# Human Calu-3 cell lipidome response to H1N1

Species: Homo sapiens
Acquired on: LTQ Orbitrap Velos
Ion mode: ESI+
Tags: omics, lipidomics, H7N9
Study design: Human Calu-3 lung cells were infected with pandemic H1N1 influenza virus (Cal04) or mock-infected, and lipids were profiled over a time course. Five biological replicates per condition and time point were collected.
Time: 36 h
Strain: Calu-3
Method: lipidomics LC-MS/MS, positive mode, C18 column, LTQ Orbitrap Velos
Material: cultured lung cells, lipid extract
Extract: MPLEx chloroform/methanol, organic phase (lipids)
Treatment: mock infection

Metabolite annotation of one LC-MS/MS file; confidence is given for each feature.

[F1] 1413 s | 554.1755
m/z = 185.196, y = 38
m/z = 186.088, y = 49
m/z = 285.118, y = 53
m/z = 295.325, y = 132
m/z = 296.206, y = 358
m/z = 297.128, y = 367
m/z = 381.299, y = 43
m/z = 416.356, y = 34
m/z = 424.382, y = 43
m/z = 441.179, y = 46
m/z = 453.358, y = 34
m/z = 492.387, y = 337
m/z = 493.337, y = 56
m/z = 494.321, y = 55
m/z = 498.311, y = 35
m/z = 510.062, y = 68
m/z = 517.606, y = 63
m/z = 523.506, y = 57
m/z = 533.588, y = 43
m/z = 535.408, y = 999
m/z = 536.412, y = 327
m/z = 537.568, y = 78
Unassigned.

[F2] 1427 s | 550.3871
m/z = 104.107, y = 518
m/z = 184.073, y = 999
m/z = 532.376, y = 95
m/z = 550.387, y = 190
Lipid: LPC 20:1 (C28H56NO7P, [M+H]+).
Fragment ions: m/z 550.387 C28H57NO7P+ precursor; m/z 532.376 C28H55NO6P+; m/z 184.073 C5H15NO4P+; m/z 104.107 C5H14NO+

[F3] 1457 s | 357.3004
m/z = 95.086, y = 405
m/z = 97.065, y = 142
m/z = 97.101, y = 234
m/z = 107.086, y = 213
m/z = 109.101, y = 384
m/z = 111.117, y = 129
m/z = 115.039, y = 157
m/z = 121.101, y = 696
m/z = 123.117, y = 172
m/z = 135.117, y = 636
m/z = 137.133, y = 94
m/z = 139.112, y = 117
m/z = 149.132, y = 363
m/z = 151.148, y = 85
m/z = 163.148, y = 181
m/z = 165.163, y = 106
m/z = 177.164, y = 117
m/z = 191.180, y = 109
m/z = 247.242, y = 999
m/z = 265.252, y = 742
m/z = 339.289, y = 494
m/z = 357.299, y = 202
C21H40O4, seen as [M+H]+: MG 18:1. The chain is known only by its carbons and double bonds. Class: monoacylglycerol.
Fragment ions: m/z 357.299 C21H41O4+ precursor; m/z 339.289 C21H39O3+; m/z 265.252 C18H33O+; m/z 247.242 C18H31+; m/z 191.180 C14H23+; m/z 177.164 C13H21+; m/z 165.163 C12H21+; m/z 163.148 C12H19+; m/z 151.148 C11H19+; m/z 149.132 C11H17+; m/z 139.112 C9H15O+; m/z 137.133 C10H17+; m/z 135.117 C10H15+; m/z 123.117 C9H15+; m/z 121.101 C9H13+; m/z 111.117 C8H15+; m/z 109.101 C8H13+; m/z 107.086 C8H11+; m/z 97.101 C7H13+; m/z 97.065 C6H9O+; m/z 95.086 C7H11+

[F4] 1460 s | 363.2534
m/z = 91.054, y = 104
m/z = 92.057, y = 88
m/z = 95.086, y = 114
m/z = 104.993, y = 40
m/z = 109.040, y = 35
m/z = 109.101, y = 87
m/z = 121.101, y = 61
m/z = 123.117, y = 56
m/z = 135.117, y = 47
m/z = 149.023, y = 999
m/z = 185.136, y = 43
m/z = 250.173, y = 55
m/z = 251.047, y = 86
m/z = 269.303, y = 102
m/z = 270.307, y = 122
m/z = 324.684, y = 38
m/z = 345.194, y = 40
Likely formula C22H34O4 ([M+H]+, ion C22H35O4+). Class: Benzene and substituted derivatives.
Ranked candidates for C22H34O4 [M+H]+: Diheptyl phthalate, CCCCCCCOC(=O)c1ccccc1C(=O)OCCCCCCC: 0.09; 2-tetradecoxycarbonylbenzoic acid, CCCCCCCCCCCCCCOC(=O)c1ccccc1C(=O)O: 0.05; Diisoheptyl phthalate, CC(C)CCCCOC(=O)c1ccccc1C(=O)OCCCCC(C)C: 0.04; not listed: 0.82
Fragment ions: m/z 149.023 C8H5O3+; m/z 135.117 C10H15+; m/z 123.117 C9H15+; m/z 121.101 C9H13+; m/z 109.101 C8H13+; m/z 95.086 C7H11+; m/z 91.054 C7H7+

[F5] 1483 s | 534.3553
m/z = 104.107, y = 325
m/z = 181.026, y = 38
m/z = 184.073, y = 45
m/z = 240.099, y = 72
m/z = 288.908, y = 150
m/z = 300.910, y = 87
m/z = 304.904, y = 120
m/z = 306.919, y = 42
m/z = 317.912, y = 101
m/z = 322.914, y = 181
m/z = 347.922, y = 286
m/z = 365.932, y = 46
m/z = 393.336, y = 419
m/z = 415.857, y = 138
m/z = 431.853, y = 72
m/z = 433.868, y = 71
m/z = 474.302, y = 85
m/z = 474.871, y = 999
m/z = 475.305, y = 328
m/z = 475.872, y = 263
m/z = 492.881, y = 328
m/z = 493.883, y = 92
lysophosphatidylethanolamine; LPE 22:2; C27H52NO7P; [M+H]+. Double-bond position and branching are not determined.
Fragment ions: m/z 393.336 C25H45O3+; m/z 240.099 C8H19NO5P+

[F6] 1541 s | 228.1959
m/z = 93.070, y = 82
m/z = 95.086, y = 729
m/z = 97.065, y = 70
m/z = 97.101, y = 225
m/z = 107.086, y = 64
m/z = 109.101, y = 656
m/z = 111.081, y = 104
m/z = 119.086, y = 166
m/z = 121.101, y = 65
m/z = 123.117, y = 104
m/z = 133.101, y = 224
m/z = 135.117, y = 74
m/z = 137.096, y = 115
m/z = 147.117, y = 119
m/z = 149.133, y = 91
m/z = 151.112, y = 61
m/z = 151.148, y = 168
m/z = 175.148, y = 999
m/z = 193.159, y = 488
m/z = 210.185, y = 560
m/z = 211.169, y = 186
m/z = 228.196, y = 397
Composition C13H26NO2+; not identified further. Class: Fatty Acyls.
Fragment ions: m/z 228.196 C13H26NO2+ precursor; m/z 211.169 C13H23O2+; m/z 210.185 C13H24NO+; m/z 193.159 C13H21O+; m/z 175.148 C13H19+; m/z 151.148 C11H19+; m/z 151.112 C10H15O+; m/z 149.133 C11H17+; m/z 147.117 C11H15+; m/z 135.117 C10H15+; m/z 133.101 C10H13+; m/z 123.117 C9H15+; m/z 121.101 C9H13+; m/z 119.086 C9H11+; m/z 111.081 C7H11O+; m/z 109.101 C8H13+; m/z 107.086 C8H11+; m/z 97.101 C7H13+; m/z 97.065 C6H9O+; m/z 95.086 C7H11+; m/z 93.070 C7H9+

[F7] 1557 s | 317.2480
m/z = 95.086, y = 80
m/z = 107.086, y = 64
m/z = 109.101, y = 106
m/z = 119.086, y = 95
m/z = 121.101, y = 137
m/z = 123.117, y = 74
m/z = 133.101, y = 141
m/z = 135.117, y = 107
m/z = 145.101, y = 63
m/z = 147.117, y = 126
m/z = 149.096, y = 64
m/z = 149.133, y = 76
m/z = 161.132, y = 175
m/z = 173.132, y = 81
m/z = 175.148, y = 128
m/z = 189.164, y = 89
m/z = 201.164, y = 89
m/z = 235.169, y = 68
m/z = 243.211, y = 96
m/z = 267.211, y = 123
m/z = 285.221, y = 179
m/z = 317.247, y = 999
Composition C21H33O2+; not identified further.
Fragment ions: m/z 317.247 C21H33O2+ precursor; m/z 285.221 C20H29O+; m/z 267.211 C20H27+; m/z 243.211 C18H27+; m/z 235.169 C15H23O2+; m/z 201.164 C15H21+; m/z 189.164 C14H21+; m/z 175.148 C13H19+; m/z 173.132 C13H17+; m/z 161.132 C12H17+; m/z 149.133 C11H17+; m/z 149.096 C10H13O+; m/z 147.117 C11H15+; m/z 145.101 C11H13+; m/z 135.117 C10H15+; m/z 133.101 C10H13+; m/z 123.117 C9H15+; m/z 121.101 C9H13+; m/z 119.086 C9H11+; m/z 109.101 C8H13+; m/z 107.086 C8H11+; m/z 95.086 C7H11+

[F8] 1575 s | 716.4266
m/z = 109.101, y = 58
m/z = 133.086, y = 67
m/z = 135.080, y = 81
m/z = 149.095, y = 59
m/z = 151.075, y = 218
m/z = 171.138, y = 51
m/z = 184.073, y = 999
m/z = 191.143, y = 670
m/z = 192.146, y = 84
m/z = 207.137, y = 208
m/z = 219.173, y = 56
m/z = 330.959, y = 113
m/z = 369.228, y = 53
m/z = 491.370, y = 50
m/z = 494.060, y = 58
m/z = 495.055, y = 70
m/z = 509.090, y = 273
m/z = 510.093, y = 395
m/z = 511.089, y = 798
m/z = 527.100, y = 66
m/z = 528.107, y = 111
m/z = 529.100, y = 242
Level 3: PC 32:9 | C40H62NO8P | [M+H]+.
Fragment ions: m/z 207.137 C13H19O2+; m/z 191.143 C13H19O+; m/z 184.073 C5H15NO4P+; m/z 171.138 C10H19O2+; m/z 151.075 C9H11O2+; m/z 149.095 C10H13O+; m/z 135.080 C9H11O+; m/z 109.101 C8H13+

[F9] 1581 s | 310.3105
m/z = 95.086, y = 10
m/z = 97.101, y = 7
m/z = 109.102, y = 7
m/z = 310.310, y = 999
Composition C20H40NO+; not identified further.
Fragment ions: m/z 310.310 C20H40NO+ precursor; m/z 109.102 C8H13+; m/z 97.101 C7H13+; m/z 95.086 C7H11+

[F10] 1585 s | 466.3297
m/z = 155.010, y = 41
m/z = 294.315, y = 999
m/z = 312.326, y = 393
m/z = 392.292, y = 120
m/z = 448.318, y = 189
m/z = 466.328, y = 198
Likely formula C23H48NO6P ([M+H]+, ion C23H49NO6P+). Class: Glycerophospholipids.
Fragment ions: m/z 466.328 C23H49NO6P+ precursor; m/z 448.318 C23H47NO5P+; m/z 392.292 C20H43NO4P+; m/z 312.326 C20H42NO+; m/z 294.315 C20H40N+; m/z 155.010 C3H8O5P+

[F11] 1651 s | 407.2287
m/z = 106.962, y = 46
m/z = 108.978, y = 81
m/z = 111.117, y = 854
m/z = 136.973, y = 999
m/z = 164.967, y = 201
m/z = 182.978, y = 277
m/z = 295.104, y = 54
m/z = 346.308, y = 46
Likely formula C20H38O4S2 ([M+H]+, ion C20H39O4S2+).
Ranked candidates for C20H38O4S2 [M+H]+: CCCCC(CC)COC(=O)CSSCC(=O)OCC(CC)CCCC: 0.14; CC(C)CCCCCOC(=O)CSSCC(=O)OCCCCCC(C)C: 0.12; octyl 2-[(2-octoxy-2-oxoethyl)disulfanyl]acetate, CCCCCCCCOC(=O)CSSCC(=O)OCCCCCCCC: 0.06; not listed: 0.68
Fragment ions: m/z 295.104 C12H23O4S2+; m/z 182.978 C4H7O4S2+; m/z 164.967 C4H5O3S2+; m/z 136.973 C3H5O2S2+; m/z 111.117 C8H15+; m/z 108.978 C2H5OS2+; m/z 106.962 C2H3OS2+

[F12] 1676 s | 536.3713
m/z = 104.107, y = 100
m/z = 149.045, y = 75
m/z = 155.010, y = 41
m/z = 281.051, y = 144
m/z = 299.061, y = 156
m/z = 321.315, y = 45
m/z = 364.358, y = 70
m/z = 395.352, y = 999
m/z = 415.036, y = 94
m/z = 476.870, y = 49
Level 3: LPE 22:1 | C27H54NO7P | [M+H]+.
Fragment ions: m/z 395.352 C25H47O3+; m/z 364.358 C24H46NO+; m/z 321.315 C22H41O+; m/z 155.010 C3H8O5P+
